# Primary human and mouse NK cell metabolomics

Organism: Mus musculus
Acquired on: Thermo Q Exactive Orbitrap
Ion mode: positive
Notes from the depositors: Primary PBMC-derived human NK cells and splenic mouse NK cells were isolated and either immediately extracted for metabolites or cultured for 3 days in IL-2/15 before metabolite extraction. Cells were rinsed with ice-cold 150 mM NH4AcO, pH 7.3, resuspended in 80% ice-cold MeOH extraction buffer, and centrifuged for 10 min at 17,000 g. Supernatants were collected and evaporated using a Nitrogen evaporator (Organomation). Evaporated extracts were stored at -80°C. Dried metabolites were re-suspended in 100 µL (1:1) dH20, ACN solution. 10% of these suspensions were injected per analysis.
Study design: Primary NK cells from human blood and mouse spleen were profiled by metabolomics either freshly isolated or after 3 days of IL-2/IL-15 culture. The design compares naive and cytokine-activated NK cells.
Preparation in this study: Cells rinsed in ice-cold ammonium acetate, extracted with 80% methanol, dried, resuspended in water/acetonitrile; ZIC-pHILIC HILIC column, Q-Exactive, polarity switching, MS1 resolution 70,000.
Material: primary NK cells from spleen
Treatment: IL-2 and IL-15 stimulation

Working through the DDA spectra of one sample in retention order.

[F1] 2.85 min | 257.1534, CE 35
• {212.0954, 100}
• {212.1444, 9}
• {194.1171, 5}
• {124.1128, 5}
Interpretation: No confident match or formula.

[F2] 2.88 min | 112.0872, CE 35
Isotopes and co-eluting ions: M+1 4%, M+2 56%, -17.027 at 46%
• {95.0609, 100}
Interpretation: [M+H]+ of C5H9N3: Histamine, NCCc1c[nH]cn1, or an isomer much like it. Likely class: Organonitrogen compounds. Confidence 0.93.
Ranked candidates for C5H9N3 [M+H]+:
0.48 Histamine, NCCc1c[nH]cn1
0.52 something else
Annotated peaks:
95.0609 C5H7N2+ (loss of NH3)

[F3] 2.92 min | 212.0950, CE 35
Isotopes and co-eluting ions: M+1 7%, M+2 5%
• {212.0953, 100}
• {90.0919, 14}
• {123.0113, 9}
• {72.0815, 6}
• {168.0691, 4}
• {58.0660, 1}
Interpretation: Composition C7H18NO4S+; not identified further. Likely class: Organic sulfonic acids and derivatives. Confidence 1.00.
Ranked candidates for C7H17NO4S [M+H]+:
0.30 C[N+](C)(CCO)CCCS(=O)(=O)[O-]
0.70 something else
Annotated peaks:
72.0815 C4H10N+
90.0919 C4H12NO+
123.0113 C3H7O3S+ (loss of C4H11NO)
168.0691 C5H14NO3S+ (loss of C2H4O)
212.0953 C7H18NO4S+ (precursor)

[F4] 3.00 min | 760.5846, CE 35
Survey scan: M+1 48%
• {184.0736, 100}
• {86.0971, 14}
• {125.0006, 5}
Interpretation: Fragments are those of a phosphatidylcholine. Mass fits PC 34:1, C42H82NO8P, as [M+H]+.
Annotated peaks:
86.0971 C5H12N+
125.0006 C2H6O4P+
184.0736 C5H15NO4P+

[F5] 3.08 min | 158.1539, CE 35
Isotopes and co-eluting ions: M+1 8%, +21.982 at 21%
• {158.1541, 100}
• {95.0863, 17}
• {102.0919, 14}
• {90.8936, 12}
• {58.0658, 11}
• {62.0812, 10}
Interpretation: Composition C9H20NO+; not identified further. Confidence 0.93.
Annotated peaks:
58.0658 C3H8N+
95.0863 C7H11+ (loss of C2H9NO)
102.0919 C5H12NO+ (loss of C4H8)
158.1541 C9H20NO+ (precursor)

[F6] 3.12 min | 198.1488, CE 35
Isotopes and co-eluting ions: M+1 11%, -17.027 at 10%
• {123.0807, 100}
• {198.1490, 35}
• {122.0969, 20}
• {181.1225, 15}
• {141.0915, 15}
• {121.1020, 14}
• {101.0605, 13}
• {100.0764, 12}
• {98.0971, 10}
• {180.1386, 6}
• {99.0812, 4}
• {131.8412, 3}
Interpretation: Composition C11H20NO2+; not identified further. Confidence 1.00.
Annotated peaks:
98.0971 C6H12N+
100.0764 C5H10NO+ (loss of C6H10O)
101.0605 C5H9O2+ (loss of C6H11N)
121.1020 C9H13+ (loss of C2H7NO2)
122.0969 C8H12N+ (loss of C3H8O2)
123.0807 C8H11O+ (loss of C3H9NO)
141.0915 C8H13O2+ (loss of C3H7N)
180.1386 C11H18NO+ (loss of H2O)
181.1225 C11H17O2+ (loss of NH3)
198.1490 C11H20NO2+ (precursor)

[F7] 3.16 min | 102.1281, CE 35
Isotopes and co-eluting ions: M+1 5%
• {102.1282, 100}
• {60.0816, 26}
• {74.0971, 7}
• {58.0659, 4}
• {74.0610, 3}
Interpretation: Composition C6H16N+; not identified further. Confidence 1.00.
Annotated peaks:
58.0659 C3H8N+ (loss of C3H8)
60.0816 C3H10N+ (loss of C3H6)
74.0971 C4H12N+ (loss of C2H4)
102.1282 C6H16N+ (precursor)

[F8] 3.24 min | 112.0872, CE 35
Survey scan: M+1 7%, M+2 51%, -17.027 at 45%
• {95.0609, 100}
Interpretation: [M+H]+ of C5H9N3: Histamine, NCCc1c[nH]cn1, or an isomer much like it. Likely class: Organonitrogen compounds. Confidence 0.93.
Ranked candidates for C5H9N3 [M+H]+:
0.48 Histamine, NCCc1c[nH]cn1
0.52 something else
Annotated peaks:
95.0609 C5H7N2+ (loss of NH3)

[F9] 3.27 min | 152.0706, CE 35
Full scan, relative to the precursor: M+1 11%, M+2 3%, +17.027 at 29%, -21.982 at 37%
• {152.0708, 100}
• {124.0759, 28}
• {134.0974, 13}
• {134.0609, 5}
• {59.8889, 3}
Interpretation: Composition C8H10NO2+; not identified further. Confidence 0.98.
Ranked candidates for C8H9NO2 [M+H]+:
0.08 4,5-dihydro-2H-isoindole-1,3-diol, Oc1[nH]c(O)c2c1C=CCC2
0.04 4,6-dimethyl-2-oxo-3H-pyridine-3-carbaldehyde, CC1=CC(C)=NC(=O)C1C=O
0.04 2-methyl-6H-cyclopenta[c]pyrrole-1,3-diol, Cn1c(O)c2c(c1O)CC=C2
0.03 (2,4-dimethyl-3-pyridinyl) formate, Cc1ccnc(C)c1OC=O
0.81 something else
Annotated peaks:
124.0759 C7H10NO+ (loss of CO)
134.0609 C8H8NO+ (loss of H2O)
152.0708 C8H10NO2+ (precursor)

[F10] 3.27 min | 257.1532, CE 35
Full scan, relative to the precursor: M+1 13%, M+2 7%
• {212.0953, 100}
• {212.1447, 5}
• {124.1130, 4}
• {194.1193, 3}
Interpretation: Not annotated.

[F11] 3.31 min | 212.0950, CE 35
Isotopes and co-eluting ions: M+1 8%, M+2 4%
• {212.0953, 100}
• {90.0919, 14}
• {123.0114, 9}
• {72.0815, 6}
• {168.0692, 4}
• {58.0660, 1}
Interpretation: Composition C7H18NO4S+; not identified further. Likely class: Organic sulfonic acids and derivatives. Confidence 1.00.
Ranked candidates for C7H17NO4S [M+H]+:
0.30 C[N+](C)(CCO)CCCS(=O)(=O)[O-]
0.70 something else
Annotated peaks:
72.0815 C4H10N+
90.0919 C4H12NO+
123.0114 C3H7O3S+ (loss of C4H11NO)
168.0692 C5H14NO3S+ (loss of C2H4O)
212.0953 C7H18NO4S+ (precursor)

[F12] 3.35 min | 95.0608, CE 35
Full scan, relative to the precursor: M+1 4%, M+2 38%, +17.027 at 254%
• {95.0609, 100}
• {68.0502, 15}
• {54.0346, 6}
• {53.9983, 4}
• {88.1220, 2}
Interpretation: Composition C5H7N2+; not identified further. Confidence 0.93.
Annotated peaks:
54.0346 C3H4N+ (loss of C2H3N)
68.0502 C4H6N+ (loss of HCN)
95.0609 C5H7N2+ (precursor)

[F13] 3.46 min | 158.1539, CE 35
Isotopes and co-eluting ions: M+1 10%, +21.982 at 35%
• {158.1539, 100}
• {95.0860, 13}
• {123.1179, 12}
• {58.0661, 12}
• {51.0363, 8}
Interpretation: Composition C9H20NO+; not identified further. Confidence 0.92.
Ranked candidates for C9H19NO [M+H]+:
0.37 2,2,6,6-Tetramethyl-4-piperidinol, CC1(C)CC(O)CC(C)(C)N1
0.08 NC(CO)CC1CCCCC1
0.06 2-(6,6-dimethyloxan-2-yl)ethanamine, CC1(C)CCCC(CCN)O1
0.49 something else
Annotated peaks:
58.0661 C3H8N+
95.0860 C7H11+ (loss of C2H9NO)
123.1179 C9H15+ (loss of H2O + NH3)
158.1539 C9H20NO+ (precursor)

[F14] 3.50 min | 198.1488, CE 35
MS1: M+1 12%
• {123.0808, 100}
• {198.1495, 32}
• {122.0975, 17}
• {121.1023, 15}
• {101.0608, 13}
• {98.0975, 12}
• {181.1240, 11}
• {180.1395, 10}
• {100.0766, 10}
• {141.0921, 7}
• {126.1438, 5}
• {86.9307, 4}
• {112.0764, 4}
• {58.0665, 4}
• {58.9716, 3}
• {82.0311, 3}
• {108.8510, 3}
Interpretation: Composition C11H20NO2+; not identified further. Confidence 1.00.
Annotated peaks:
98.0975 C6H12N+
100.0766 C5H10NO+ (loss of C6H10O)
101.0608 C5H9O2+ (loss of C6H11N)
121.1023 C9H13+ (loss of C2H7NO2)
122.0975 C8H12N+ (loss of C3H8O2)
123.0808 C8H11O+ (loss of C3H9NO)
141.0921 C8H13O2+ (loss of C3H7N)
180.1395 C11H18NO+ (loss of H2O)
181.1240 C11H17O2+ (loss of NH3)
198.1495 C11H20NO2+ (precursor)

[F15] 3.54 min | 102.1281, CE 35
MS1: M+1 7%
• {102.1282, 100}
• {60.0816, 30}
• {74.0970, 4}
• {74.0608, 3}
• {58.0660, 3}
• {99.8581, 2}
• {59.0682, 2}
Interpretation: Composition C6H16N+; not identified further. Likely class: Organonitrogen compounds. Confidence 1.00.
Annotated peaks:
58.0660 C3H8N+ (loss of C3H8)
60.0816 C3H10N+ (loss of C3H6)
74.0970 C4H12N+ (loss of C2H4)
102.1282 C6H16N+ (precursor)

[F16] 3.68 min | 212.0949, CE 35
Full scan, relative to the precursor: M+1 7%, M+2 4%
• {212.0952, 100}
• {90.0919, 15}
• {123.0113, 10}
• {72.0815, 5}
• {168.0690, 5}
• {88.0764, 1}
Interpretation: Composition C7H18NO4S+; not identified further. Likely class: Organic sulfonic acids and derivatives. Confidence 1.00.
Ranked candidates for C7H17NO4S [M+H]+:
0.30 C[N+](C)(CCO)CCCS(=O)(=O)[O-]
0.70 something else
Annotated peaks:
72.0815 C4H10N+
90.0919 C4H12NO+
123.0113 C3H7O3S+ (loss of C4H11NO)
168.0690 C5H14NO3S+ (loss of C2H4O)
212.0952 C7H18NO4S+ (precursor)

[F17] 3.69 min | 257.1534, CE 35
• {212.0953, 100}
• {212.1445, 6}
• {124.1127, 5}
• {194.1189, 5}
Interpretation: Not annotated.

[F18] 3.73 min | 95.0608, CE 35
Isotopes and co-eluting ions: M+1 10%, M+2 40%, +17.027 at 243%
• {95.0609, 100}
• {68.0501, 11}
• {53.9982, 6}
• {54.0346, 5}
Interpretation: Composition C5H7N2+; not identified further. Confidence 0.93.
Annotated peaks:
54.0346 C3H4N+ (loss of C2H3N)
68.0501 C4H6N+ (loss of HCN)
95.0609 C5H7N2+ (precursor)

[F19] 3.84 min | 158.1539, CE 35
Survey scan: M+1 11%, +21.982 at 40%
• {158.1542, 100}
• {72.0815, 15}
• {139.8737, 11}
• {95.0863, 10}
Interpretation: Composition C9H20NO+; not identified further. Confidence 0.95.
Ranked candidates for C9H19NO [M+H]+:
0.14 2-[1-(ethylamino)ethyl]cyclopentan-1-ol, CCNC(C)C1CCCC1O
0.04 2-[(1R)-1-(dimethylamino)ethyl]cyclopentan-1-ol, CC(C1CCCC1O)N(C)C
0.82 something else
Annotated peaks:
72.0815 C4H10N+ (loss of C5H10O)
95.0863 C7H11+ (loss of C2H9NO)
158.1542 C9H20NO+ (precursor)

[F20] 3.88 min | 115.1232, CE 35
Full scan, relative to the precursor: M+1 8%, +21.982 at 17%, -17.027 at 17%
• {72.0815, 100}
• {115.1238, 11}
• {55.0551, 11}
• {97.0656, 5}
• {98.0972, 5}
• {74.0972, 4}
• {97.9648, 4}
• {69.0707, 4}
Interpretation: Ion C6H15N2+, likely [M+H]+ of C6H14N2; structure open. Confidence 0.73.
Annotated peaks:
55.0551 C4H7+ (loss of C2H8N2)
72.0815 C4H10N+ (loss of C2H5N)
74.0972 C4H12N+ (loss of C2H3N)
98.0972 C6H12N+ (loss of NH3)
115.1238 C6H15N2+ (precursor)

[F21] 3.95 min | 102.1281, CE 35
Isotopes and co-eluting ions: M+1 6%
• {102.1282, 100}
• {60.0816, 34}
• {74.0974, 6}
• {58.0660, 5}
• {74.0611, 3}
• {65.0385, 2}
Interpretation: Composition C6H16N+; not identified further. Likely class: Organonitrogen compounds. Confidence 1.00.
Annotated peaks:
58.0660 C3H8N+ (loss of C3H8)
60.0816 C3H10N+ (loss of C3H6)
74.0974 C4H12N+ (loss of C2H4)
102.1282 C6H16N+ (precursor)

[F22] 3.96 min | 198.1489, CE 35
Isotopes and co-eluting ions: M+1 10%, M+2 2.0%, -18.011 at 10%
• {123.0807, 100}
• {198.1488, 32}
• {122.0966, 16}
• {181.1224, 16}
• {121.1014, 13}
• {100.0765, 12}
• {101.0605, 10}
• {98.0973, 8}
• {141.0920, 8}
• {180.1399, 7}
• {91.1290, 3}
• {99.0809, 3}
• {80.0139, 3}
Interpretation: Composition C11H20NO2+; not identified further. Confidence 1.00.
Annotated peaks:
98.0973 C6H12N+
100.0765 C5H10NO+ (loss of C6H10O)
101.0605 C5H9O2+ (loss of C6H11N)
121.1014 C9H13+ (loss of C2H7NO2)
122.0966 C8H12N+ (loss of C3H8O2)
123.0807 C8H11O+ (loss of C3H9NO)
141.0920 C8H13O2+ (loss of C3H7N)
180.1399 C11H18NO+ (loss of H2O)
181.1224 C11H17O2+ (loss of NH3)
198.1488 C11H20NO2+ (precursor)
